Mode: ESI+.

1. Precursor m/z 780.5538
125.001 8 C2H6O4P+
184.075 100 C5H15NO4P+
185.077 6
780.553 21
-> Likely formula C44H78NO8P ([M+H]+, ion C44H79NO8P+). Class: Glycerophospholipids. Elutes at 10.4 min.

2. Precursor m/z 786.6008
125.001 6 C2H6O4P+
184.075 100 C5H15NO4P+
185.078 8
784.582 5
786.600 27 C44H85NO8P+ precursor
-> Level 3: PC 36:2 | C44H84NO8P | [M+H]+. Elutes at 10.4 min.

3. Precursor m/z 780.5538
125.001 8 C2H6O4P+
184.075 100 C5H15NO4P+
185.077 6
780.554 38 C44H79NO8P+ precursor
-> phosphatidylcholine; PC 36:5; C44H78NO8P; [M+H]+. Elutes at 10.5 min.

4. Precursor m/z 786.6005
125.001 4 C2H6O4P+
184.074 100 C5H15NO4P+
185.077 7
784.584 4
786.600 22 C44H85NO8P+ precursor
-> Lipid: PC 36:2 (C44H84NO8P, [M+H]+). Elutes at 10.5 min.

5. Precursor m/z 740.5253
93.071 8 C7H9+
95.087 8 C7H11+
184.076 16 C5H15NO4P+
239.239 10 C16H31O+
282.280 16
313.276 19 C19H37O3+
478.320 8
599.503 100
600.509 36
740.520 15 C41H75NO8P+ precursor
-> Ion formula C41H75NO8P+; adduct and structure open. Class: Glycerophospholipids. Elutes at 10.5 min.

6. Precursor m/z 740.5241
109.104 10
184.073 36
185.082 8 C9H13O4+
239.242 6
313.279 10 C22H35N+•
361.291 6
599.507 100 C39H67O4+
600.502 35 C38H66NO4+
601.513 8
740.514 17
-> Ion formula C41H75NO8P+; adduct and structure open. Class: Glycerophospholipids. Elutes at 10.5 min.

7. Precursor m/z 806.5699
125.002 7 C2H6O4P+
146.983 6
184.075 100 C5H15NO4P+
185.075 5
806.570 27 C46H81NO8P+ precursor
-> Likely formula C46H80NO8P ([M+H]+, ion C46H81NO8P+). Class: Glycerophospholipids. Elutes at 10.5 min.

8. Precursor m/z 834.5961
86.101 11
119.087 8 C9H11+
125.000 14 C2H6O4P+
184.074 100 C5H15NO4P+
185.076 6
599.521 7 C36H72O4P+
647.501 7
651.546 14
832.582 6
834.589 17
-> [M+H]+ of PC 40:6, C48H84NO8P (rule-based lipid annotation). Elutes at 10.6 min.

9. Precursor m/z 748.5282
184.074 100 C5H15NO4P+
279.268 6
364.263 9 C18H39NO4P+
385.276 27
506.358 11 C30H51O4P+•
603.536 10
604.539 8
746.569 19
746.598 17
748.524 7
-> Ion formula probably C43H75NO7P+. Class: Glycerophospholipids. Elutes at 10.9 min.

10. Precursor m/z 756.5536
125.001 7 C2H6O4P+
184.074 100 C5H15NO4P+
185.078 6
756.554 29 C42H79NO8P+ precursor
-> Likely formula C42H78NO8P ([M+H]+, ion C42H79NO8P+). Class: Glycerophospholipids. Elutes at 11.0 min.

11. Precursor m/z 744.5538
123.119 8
124.999 13
184.075 100 C5H15NO4P+
364.256 7
385.267 12
600.494 7
603.533 38
604.536 19
741.442 27
742.432 13
-> Ion formula C41H79NO8P+; adduct and structure open. Class: Glycerophospholipids. Elutes at 11.1 min.

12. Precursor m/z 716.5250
123.045 7 C7H7O2+
133.101 10 C10H13+
184.075 56 C5H15NO4P+
282.284 11
426.323 7 C24H44NO5+
575.501 100
576.502 46
577.499 15 C33H70O5P+
579.524 11
716.525 33 C39H75NO8P+ precursor
-> Ion formula C39H75NO8P+; adduct and structure open. Class: Glycerophospholipids. Elutes at 11.2 min.

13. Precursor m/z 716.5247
121.101 5
184.076 7 C5H15NO4P+
575.505 100 C37H67O4+
576.508 42
577.511 7
578.507 4
716.520 10
-> Ion formula C39H75NO8P+; adduct and structure open. Class: Glycerophospholipids. Elutes at 11.3 min.

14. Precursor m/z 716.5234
81.073 8
85.103 5 C6H13+
109.101 5 C8H13+
123.118 6 C9H15+
184.076 12
306.280 7 C20H36NO+
575.505 100 C37H67O4+
576.507 53
577.516 10
716.524 12 C39H75NO8P+ precursor
-> Ion formula C39H75NO8P+; adduct and structure open. Class: Glycerophospholipids. Elutes at 11.3 min.

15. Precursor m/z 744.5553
107.046 5
184.074 100 C5H15NO4P+
186.078 7
264.270 8 C18H34N+
412.775 6
603.534 9
604.556 13
741.436 40
742.436 14
744.564 8 C41H79NO8P+ precursor
-> Ion formula C41H79NO8P+; adduct and structure open. Class: Glycerophospholipids. Elutes at 11.3 min.

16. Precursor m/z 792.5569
125.001 5 C2H6O4P+
184.074 100 C5H15NO4P+
185.079 15
186.080 7
788.614 29
789.616 15
790.618 5
-> Ion formula C45H79NO8P+; adduct and structure open. Class: Glycerophospholipids. Elutes at 11.4 min.

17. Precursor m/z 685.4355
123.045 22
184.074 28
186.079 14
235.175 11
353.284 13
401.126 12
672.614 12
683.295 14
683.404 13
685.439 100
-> No annotation. Elutes at 11.4 min.

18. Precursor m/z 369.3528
95.088 12
109.103 10 C8H13+
135.117 22 C10H15+
147.118 31 C11H15+
149.133 9 C11H17+
151.150 9 C11H19+
161.133 26 C12H17+
175.148 13
189.167 9
369.353 100 C27H45+ precursor
-> Ion formula C27H45+; adduct and structure open. Class: Steroids and steroid derivatives. Elutes at 11.4 min.

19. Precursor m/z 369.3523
95.088 8
111.119 9
135.118 15 C10H15+
147.119 22 C11H15+
149.134 12 C11H17+
161.134 13 C12H17+
175.148 10
215.182 10 C16H23+
233.227 9 C17H29+
369.353 100 C27H45+ precursor
-> Ion formula C27H45+; adduct and structure open. Class: Steroids and steroid derivatives. Elutes at 11.5 min.

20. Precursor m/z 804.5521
86.097 8 C5H12N+
125.002 8
146.982 19
184.075 100 C5H15NO4P+
185.078 6
603.537 5 C39H71O4+
625.518 5
804.546 13
-> [M+H]+ of PC 38:7, C46H78NO8P. Elutes at 11.5 min.

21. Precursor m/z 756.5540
125.001 6 C2H6O4P+
184.075 100 C5H15NO4P+
185.078 7
756.555 28 C42H79NO8P+ precursor
-> Level 3: PC 34:3 | C42H78NO8P | [M+H]+. Only the total of carbons and double bonds is known. Elutes at 11.5 min.

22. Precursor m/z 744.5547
184.074 100 C5H15NO4P+
185.079 7
601.526 5 C39H69O4+
741.435 9
742.441 5
742.576 4
744.554 28 C41H79NO8P+ precursor
-> Ion formula C41H79NO8P+; adduct and structure open. Class: Glycerophospholipids. Elutes at 11.5 min.

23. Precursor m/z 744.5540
125.001 10 C2H6O4P+
184.075 100 C5H15NO4P+
185.079 4
601.516 10
741.436 5
744.553 30 C41H79NO8P+ precursor
-> Ion formula C41H79NO8P+; adduct and structure open. Class: Glycerophospholipids. Elutes at 11.5 min.

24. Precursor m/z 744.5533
125.002 8
184.075 100 C5H15NO4P+
185.077 5
601.522 26 C39H69O4+
602.524 10
603.526 5
742.544 4
744.555 31 C41H79NO8P+ precursor
-> Ion formula C41H79NO8P+; adduct and structure open. Class: Glycerophospholipids. Elutes at 11.6 min.

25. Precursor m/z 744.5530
125.001 6 C2H6O4P+
184.075 100 C5H15NO4P+
185.079 6
306.278 4
601.520 40
602.526 12
603.527 5
741.442 6
742.536 6
744.555 29 C41H79NO8P+ precursor
-> Ion formula C41H79NO8P+; adduct and structure open. Class: Glycerophospholipids. Elutes at 11.7 min.

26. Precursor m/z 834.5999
86.099 5
125.002 9 C2H6O4P+
184.075 100 C5H15NO4P+
185.079 7
832.585 12
834.602 31 C48H85NO8P+ precursor
-> PC 40:6, C48H84NO8P, [M+H]+; phosphatidylcholine by its class-specific fragments. Elutes at 11.8 min.

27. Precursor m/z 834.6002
125.001 7 C2H6O4P+
184.075 100 C5H15NO4P+
185.078 6
832.586 16
834.600 31 C48H85NO8P+ precursor
-> Fragments are those of a phosphatidylcholine. Mass fits PC 40:6, C48H84NO8P, as [M+H]+. Elutes at 11.8 min.

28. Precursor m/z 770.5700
125.001 4 C2H6O4P+
184.075 100 C5H15NO4P+
185.078 8
770.571 26 C43H81NO8P+ precursor
-> Ion formula C43H81NO8P+; adduct and structure open. Class: Glycerophospholipids. Elutes at 11.9 min.

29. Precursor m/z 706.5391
125.002 5 C2H6O4P+
184.075 100 C5H15NO4P+
185.080 5
706.538 23 C38H77NO8P+ precursor
-> phosphatidylcholine; PC 30:0; C38H76NO8P; [M+H]+. Elutes at 11.9 min.

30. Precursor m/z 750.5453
125.000 12 C2H6O4P+
184.074 100 C5H15NO4P+
292.301 8 C20H38N+
361.280 18 C26H35N+•
362.276 13
364.262 9
387.292 22 C25H39O3+
606.559 10
609.525 11
750.538 7
-> Ion formula C43H77NO7P+; adduct and structure open. Class: Glycerophospholipids. Elutes at 11.9 min.

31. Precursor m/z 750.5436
184.075 100 C5H15NO4P+
361.273 30
362.296 11
387.295 18
390.277 16
606.558 14
609.526 10
610.532 10
747.611 10
750.553 15 C43H77NO7P+ precursor
-> Ion formula probably C43H77NO7P+. Class: Glycerophospholipids. Elutes at 12.0 min.

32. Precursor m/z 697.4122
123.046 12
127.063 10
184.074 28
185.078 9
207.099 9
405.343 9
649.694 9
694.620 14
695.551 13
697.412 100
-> Not annotated. Elutes at 12.0 min.

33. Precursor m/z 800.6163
86.098 6 C5H12N+
125.001 6 C2H6O4P+
146.984 25
184.074 100 C5H15NO4P+
185.077 7
599.510 4
621.490 21 C34H70O7P+
622.485 8 C33H69NO7P+
745.477 8
800.617 9 C45H87NO8P+ precursor
-> Likely formula C45H86NO8P ([M+H]+, ion C45H87NO8P+). Class: Glycerophospholipids. Elutes at 12.1 min.

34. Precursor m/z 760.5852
125.001 6 C2H6O4P+
184.075 100 C5H15NO4P+
185.078 7
758.573 7
760.583 21 C42H83NO8P+ precursor
-> Fragments are those of a phosphatidylcholine. Mass fits PC 34:1, C42H82NO8P, as [M+H]+. Elutes at 12.2 min.

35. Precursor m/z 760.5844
125.001 6 C2H6O4P+
184.074 100 C5H15NO4P+
185.078 6
758.570 8
760.584 21 C42H83NO8P+ precursor
-> Fragments are those of a phosphatidylcholine. Mass fits PC 34:1, C42H82NO8P, as [M+H]+. Only the total of carbons and double bonds is known. Elutes at 12.2 min.

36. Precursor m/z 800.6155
86.098 6 C5H12N+
125.001 9 C2H6O4P+
146.982 9
184.075 100 C5H15NO4P+
185.077 5
621.483 14
622.490 6
745.475 6
798.600 5
800.618 11 C45H87NO8P+ precursor
-> Likely formula C45H86NO8P ([M+H]+, ion C45H87NO8P+). Class: Glycerophospholipids. Elutes at 12.2 min.

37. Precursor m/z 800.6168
86.098 6
125.001 8 C2H6O4P+
146.983 13
184.075 100 C5H15NO4P+
185.078 5
621.484 17
745.476 5
798.598 6
800.614 9 C45H87NO8P+ precursor
-> Likely formula C45H86NO8P ([M+H]+, ion C45H87NO8P+). Class: Glycerophospholipids. Elutes at 12.2 min.

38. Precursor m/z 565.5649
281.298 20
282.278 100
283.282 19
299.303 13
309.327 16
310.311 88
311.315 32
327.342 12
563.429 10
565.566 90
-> Unassigned. Elutes at 12.2 min.

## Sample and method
Mass spectrometer: maXis 4G
Study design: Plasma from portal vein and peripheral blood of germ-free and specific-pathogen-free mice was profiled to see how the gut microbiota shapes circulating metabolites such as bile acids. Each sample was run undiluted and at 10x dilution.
Run type: blank
Study: GF vs SPF murine portal peripheral blood
